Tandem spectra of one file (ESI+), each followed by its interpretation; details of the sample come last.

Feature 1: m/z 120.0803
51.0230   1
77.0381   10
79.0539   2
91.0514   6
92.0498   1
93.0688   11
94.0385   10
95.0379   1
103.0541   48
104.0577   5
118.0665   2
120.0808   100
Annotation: The ion is C8H10N+. Elutes at 3.9 min.
Assigned peaks: 120.0808: C8H10N+ precursor; 103.0541: C8H7+; 93.0688: C7H9+; 77.0381: C6H5+

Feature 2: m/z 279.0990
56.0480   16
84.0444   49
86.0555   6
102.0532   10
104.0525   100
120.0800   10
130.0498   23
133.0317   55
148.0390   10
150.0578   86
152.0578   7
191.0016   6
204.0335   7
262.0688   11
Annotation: Formula C10H18N2O5S, ion [M+H]+. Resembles gamma-Glutamylmethionine (CSCCC(N=C(O)CCC(N)C(=O)O)C(=O)O) but not peak for peak; possibly an isomer. Compound class: Organic acids and derivatives > Carboxylic acids and derivatives. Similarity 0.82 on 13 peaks. Elutes at 3.9 min.
Assigned peaks: 150.0578: C5H12NO2S+; 133.0317: C5H9O2S+; 130.0498: C5H8NO3+; 104.0525: C4H10NS+; 84.0444: C4H6NO+

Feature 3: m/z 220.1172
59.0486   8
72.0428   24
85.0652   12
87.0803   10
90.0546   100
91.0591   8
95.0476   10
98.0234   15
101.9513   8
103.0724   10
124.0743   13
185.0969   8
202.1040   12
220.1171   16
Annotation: pantothenic acid, C9H17NO5, [M+H]+, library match (level 2). SMILES CC(C)(CO)C(O)C(=O)NCCC(=O)O. Class: Organic oxygen compounds > Organooxygen compounds. Elutes at 4.7 min.
Assigned peaks: 220.1171: C9H18NO5+ precursor; 124.0743: C7H10NO+; 98.0234: C4H4NO2+; 90.0546: C3H8NO2+; 87.0803: C5H11O+; 85.0652: C5H9O+; 59.0486: C3H7O+

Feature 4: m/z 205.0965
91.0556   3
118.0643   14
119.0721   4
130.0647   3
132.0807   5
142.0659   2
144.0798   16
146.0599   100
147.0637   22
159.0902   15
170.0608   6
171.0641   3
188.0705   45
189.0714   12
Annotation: Level 2: Tryptophan | C11H12N2O2 | [M+H]+ | NC(Cc1c[nH]c2ccccc12)C(=O)O. Class: Organoheterocyclic compounds / Indoles and derivatives. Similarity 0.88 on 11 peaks. Elutes at 5.2 min.
Assigned peaks: 188.0705: C11H10NO2+; 159.0902: C10H11N2+ tryptophan immonium; 146.0599: C9H8NO+; 144.0798: C10H10N+; 132.0807: C9H10N+ (*Cc1c[nH]c2ccccc12); 130.0647: C9H8N+ indolylmethyl (quinolinium); 118.0643: C8H8N+ (*c1c[nH]c2ccccc12)

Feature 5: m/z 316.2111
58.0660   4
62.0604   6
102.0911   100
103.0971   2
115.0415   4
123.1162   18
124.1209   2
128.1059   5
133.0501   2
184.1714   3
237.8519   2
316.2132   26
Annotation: Ion C16H30NO5+, likely [M+H]+ of C16H29NO5; structure open. Class: Fatty Acyls. Elutes at 5.6 min.
Assigned peaks: 316.2132: C16H30NO5+ precursor; 128.1059: C7H14NO+; 123.1162: C9H15+; 102.0911: C5H12NO+; 62.0604: C2H8NO+
Ranked candidates for C16H29NO5 [M+H]+: COC(=O)CCC(=O)OCCN1C(C)(C)CC(O)CC1(C)C 11%; CC1(C)CC(OC(=O)CCCC(=O)O)CC(C)(C)N1CCO (in silico) 3%; COC(=O)CCC(=O)OC1CC(C)(C)N(CCO)C(C)(C)C1 (in silico) 3%; none of these 83%

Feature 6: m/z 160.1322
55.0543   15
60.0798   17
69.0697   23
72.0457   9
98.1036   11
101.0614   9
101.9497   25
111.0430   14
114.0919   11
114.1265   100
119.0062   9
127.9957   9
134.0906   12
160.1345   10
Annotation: The ion is C8H18NO2+. Class: Carboxylic acids and derivatives. Elutes at 7.6 min.
Assigned peaks: 160.1345: C8H18NO2+ precursor; 114.1265: C7H16N+; 114.0919: C6H12NO+; 69.0697: C5H9+; 60.0798: C3H10N+; 55.0543: C4H7+

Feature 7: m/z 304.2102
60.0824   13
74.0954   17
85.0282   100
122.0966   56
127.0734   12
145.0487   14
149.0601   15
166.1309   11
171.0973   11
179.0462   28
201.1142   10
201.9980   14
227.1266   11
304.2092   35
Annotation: Level 3: CAR 8:0;O | C15H29NO5 | [M+H]+. The places of the oxygens and of any double bond are not determined. Elutes at 8.1 min.
Assigned peaks: 304.2092: C15H30NO5+ precursor; 227.1266: C12H19O4+; 149.0601: C9H9O2+; 145.0487: C6H9O4+; 122.0966: C8H12N+; 85.0282: C4H5O2+; 74.0954: C4H12N+

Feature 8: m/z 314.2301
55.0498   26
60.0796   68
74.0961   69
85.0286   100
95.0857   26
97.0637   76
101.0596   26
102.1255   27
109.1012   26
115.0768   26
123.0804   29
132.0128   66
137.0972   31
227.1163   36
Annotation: Lipid: CAR 10:1 (C17H31NO4, [M+H]+). The chain is known only by its carbons and double bonds. Elutes at 11.5 min.
Assigned peaks: 123.0804: C8H11O+; 109.1012: C8H13+; 101.0596: C5H9O2+; 97.0637: C6H9O+; 95.0857: C7H11+; 85.0286: C4H5O2+; 74.0961: C4H12N+; 60.0796: C3H10N+

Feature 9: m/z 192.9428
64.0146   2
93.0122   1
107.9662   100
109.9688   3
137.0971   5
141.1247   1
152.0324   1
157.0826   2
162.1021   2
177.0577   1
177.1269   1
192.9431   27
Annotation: Unknown. Elutes at 12.6 min.

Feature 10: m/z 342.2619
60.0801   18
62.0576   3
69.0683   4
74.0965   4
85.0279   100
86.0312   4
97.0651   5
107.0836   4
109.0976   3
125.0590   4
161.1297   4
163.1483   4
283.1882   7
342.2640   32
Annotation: Level 3: CAR 12:1 | C19H35NO4 | [M+H]+. Elutes at 13.2 min.
Assigned peaks: 342.2640: C19H36NO4+ precursor; 283.1882: C16H27O4+; 163.1483: C12H19+; 97.0651: C6H9O+; 85.0279: C4H5O2+; 60.0801: C3H10N+

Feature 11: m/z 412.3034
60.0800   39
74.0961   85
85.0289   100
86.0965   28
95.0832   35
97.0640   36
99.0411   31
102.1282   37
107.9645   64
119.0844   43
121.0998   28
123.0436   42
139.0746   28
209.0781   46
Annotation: Fragments are those of a acylcarnitine. Mass fits CAR 16:2;O, C23H41NO5, as [M+H]+. Elutes at 14.0 min.
Assigned peaks: 139.0746: C8H11O2+; 123.0436: C7H7O2+; 121.0998: C9H13+; 119.0844: C9H11+; 102.1282: C6H16N+; 97.0640: C6H9O+; 86.0965: C5H12N+; 85.0289: C4H5O2+; 74.0961: C4H12N+; 60.0800: C3H10N+

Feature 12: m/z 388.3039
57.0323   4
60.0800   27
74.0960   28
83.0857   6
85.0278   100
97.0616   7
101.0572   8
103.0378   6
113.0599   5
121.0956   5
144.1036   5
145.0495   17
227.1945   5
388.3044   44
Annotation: Lipid: CAR 14:0;O (C21H41NO5, [M+H]+). Elutes at 14.1 min.
Assigned peaks: 388.3044: C21H42NO5+ precursor; 145.0495: C6H9O4+; 113.0599: C6H9O2+; 103.0378: C4H7O3+; 85.0278: C4H5O2+; 83.0857: C6H11+; 74.0960: C4H12N+; 60.0800: C3H10N+; 57.0323: C3H5O+

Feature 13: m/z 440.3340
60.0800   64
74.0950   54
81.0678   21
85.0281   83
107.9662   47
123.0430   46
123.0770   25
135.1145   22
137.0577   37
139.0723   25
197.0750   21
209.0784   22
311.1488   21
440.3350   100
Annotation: [M+H]+ of CAR 18:2;O, C25H45NO5 (rule-based lipid annotation). Elutes at 14.9 min.
Assigned peaks: 440.3350: C25H46NO5+ precursor; 123.0430: C7H7O2+; 85.0281: C4H5O2+; 60.0800: C3H10N+

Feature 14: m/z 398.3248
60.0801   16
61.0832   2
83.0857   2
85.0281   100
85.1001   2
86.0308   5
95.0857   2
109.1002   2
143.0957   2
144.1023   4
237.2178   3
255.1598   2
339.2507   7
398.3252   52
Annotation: Lipid: CAR 16:1 (C23H43NO4, [M+H]+). Elutes at 15.2 min.
Assigned peaks: 398.3252: C23H44NO4+ precursor; 339.2507: C20H35O4+; 85.0281: C4H5O2+; 60.0801: C3H10N+

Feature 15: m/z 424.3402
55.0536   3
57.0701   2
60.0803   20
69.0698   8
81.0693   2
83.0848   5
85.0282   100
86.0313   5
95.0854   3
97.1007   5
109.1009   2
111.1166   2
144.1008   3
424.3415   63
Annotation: The ion is C25H46NO4+. Class: Fatty Acyls. Elutes at 15.5 min.
Assigned peaks: 424.3415: C25H46NO4+ precursor; 97.1007: C7H13+; 85.0282: C4H5O2+; 83.0848: C6H11+; 69.0698: C5H9+; 60.0803: C3H10N+

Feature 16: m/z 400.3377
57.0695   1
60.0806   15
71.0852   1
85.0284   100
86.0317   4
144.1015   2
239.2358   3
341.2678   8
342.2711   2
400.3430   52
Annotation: CAR 16:0, C23H45NO4, [M+H]+; acylcarnitine by its class-specific fragments. Elutes at 15.7 min.
Assigned peaks: 400.3430: C23H46NO4+ precursor; 341.2678: C20H37O4+; 85.0284: C4H5O2+; 60.0806: C3H10N+

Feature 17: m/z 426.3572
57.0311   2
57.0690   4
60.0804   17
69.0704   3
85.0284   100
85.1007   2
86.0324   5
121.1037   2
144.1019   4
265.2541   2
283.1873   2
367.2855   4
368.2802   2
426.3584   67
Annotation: The ion is C25H48NO4+. Class: Fatty Acyls. Elutes at 15.9 min.
Assigned peaks: 426.3584: C25H48NO4+ precursor; 85.0284: C4H5O2+; 60.0804: C3H10N+; 57.0690: C4H9+

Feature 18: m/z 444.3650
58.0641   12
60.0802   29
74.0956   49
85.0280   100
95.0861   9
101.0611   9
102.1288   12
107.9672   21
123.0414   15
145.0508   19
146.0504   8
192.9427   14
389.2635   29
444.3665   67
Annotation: Fragments are those of a acylcarnitine. Mass fits CAR 18:0;O, C25H49NO5, as [M+H]+. Elutes at 15.9 min.
Assigned peaks: 444.3665: C25H50NO5+ precursor; 95.0861: C7H11+; 85.0280: C4H5O2+; 74.0956: C4H12N+; 60.0802: C3H10N+; 58.0641: C3H8N+

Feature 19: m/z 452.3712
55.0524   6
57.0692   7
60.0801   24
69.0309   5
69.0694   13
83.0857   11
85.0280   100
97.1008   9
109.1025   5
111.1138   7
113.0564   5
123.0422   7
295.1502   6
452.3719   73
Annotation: The ion is C27H50NO4+. Class: Fatty Acyls. Elutes at 16.2 min.
Assigned peaks: 452.3719: C27H50NO4+ precursor; 97.1008: C7H13+; 85.0280: C4H5O2+; 83.0857: C6H11+; 69.0694: C5H9+; 60.0801: C3H10N+; 57.0692: C4H9+

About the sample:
Species named by the depositors: Homo sapiens
MS platform: 6545 Q-TOF LC/MS
Project: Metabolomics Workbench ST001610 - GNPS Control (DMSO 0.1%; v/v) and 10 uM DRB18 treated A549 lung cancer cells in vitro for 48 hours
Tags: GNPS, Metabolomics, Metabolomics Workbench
